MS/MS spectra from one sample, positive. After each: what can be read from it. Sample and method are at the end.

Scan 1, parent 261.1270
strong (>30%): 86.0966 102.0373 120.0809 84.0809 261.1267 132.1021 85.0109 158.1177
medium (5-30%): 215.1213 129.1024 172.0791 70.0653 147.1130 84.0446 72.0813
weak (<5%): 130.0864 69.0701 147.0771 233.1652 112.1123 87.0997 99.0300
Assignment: Likely formula C11H20N2O3S ([M+H]+, ion C11H21N2O3S+). Likely class: Carboxylic acids and derivatives. Confidence 0.95. Retention 144 s.
Fragment ions: 261.1267 precursor; 215.1213 C10H19N2OS+ (loss of CH2O2); 172.0791 C8H14NOS+ (loss of C3H7NO2); 158.1177 C8H16NO2+ (loss of C3H5NOS); 147.1130 C6H15N2O2+ (loss of C5H6OS); 132.1021 C6H14NO2+ (loss of C5H7NOS); 130.0864 C6H12NO2+ (loss of C5H9NOS); 129.1024 C6H13N2O+ (loss of C5H8O2S); 120.0809 C8H10N+ (loss of C3H11NO3S); 102.0373 C4H8NS+ (loss of C7H13NO3); 86.0966 C5H12N+ (loss of C6H9NO3S); 85.0109 C4H5S+ (loss of C7H16N2O3); 84.0809 C5H10N+ (loss of C6H11NO3S); 84.0446 C4H6NO+ (loss of C7H15NO2S); 72.0813 C4H10N+ (loss of C7H11NO3S); 70.0653 C4H8N+ (loss of C7H13NO3S)

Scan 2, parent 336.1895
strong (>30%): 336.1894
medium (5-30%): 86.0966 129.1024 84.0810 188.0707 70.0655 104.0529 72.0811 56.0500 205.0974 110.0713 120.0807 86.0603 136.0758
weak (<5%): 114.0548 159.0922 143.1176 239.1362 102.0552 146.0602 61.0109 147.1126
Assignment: Likely formula C15H27N3O4 ([M+Na]+, ion C15H27N3NaO4+). Another ion of the same compound would help confirm this. Confidence 0.93. Retention 152 s.
Fragment ions: 336.1894 precursor; 239.1362 C10H20N2NaO3+ (loss of C5H7NO); 159.0922 C10H11N2+ (loss of C5H16NNaO4); 143.1176 C7H15N2O+ (loss of C8H12NNaO3); 136.0758 C8H10NO+; 129.1024 C6H13N2O+; 120.0807 C8H10N+; 114.0548 C5H8NO2+; 110.0713 C5H8N3+; 102.0552 C4H8NO2+; 86.0966 C5H12N+; 86.0603 C4H8NO+; 84.0810 C5H10N+; 72.0811 C4H10N+; 70.0655 C4H8N+; 56.0500 C3H6N+

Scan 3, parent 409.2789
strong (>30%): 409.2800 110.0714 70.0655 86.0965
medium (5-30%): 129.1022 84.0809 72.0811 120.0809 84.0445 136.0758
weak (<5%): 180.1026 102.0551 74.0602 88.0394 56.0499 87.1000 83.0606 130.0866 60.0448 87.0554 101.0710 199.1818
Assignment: Likely formula C19H38N4O4 ([M+Na]+, ion C19H38N4NaO4+). Another ion of the same compound would help confirm this. Confidence 0.91. Retention 153 s.
Fragment ions: 409.2800 precursor; 180.1026 C10H14NO2+; 136.0758 C8H10NO+; 130.0866 C6H12NO2+; 129.1022 C6H13N2O+; 120.0809 C8H10N+; 110.0714 C5H8N3+; 102.0551 C4H8NO2+; 101.0710 C4H9N2O+; 88.0394 C3H6NO2+; 87.0554 C3H7N2O+; 86.0965 C5H12N+; 84.0809 C5H10N+; 84.0445 C4H6NO+; 83.0606 C4H7N2+; 74.0602 C3H8NO+; 72.0811 C4H10N+; 70.0655 C4H8N+; 60.0448 C2H6NO+; 56.0499 C3H6N+

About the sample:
Source: Mus musculus
Instrument: Q Exactive
This injection: material: stomach; method: reverse phase C18, positive ESI, Q Exactive; extract: methanol-water (1:1)
Data set: ABX 3D Mouse Plates 1-16
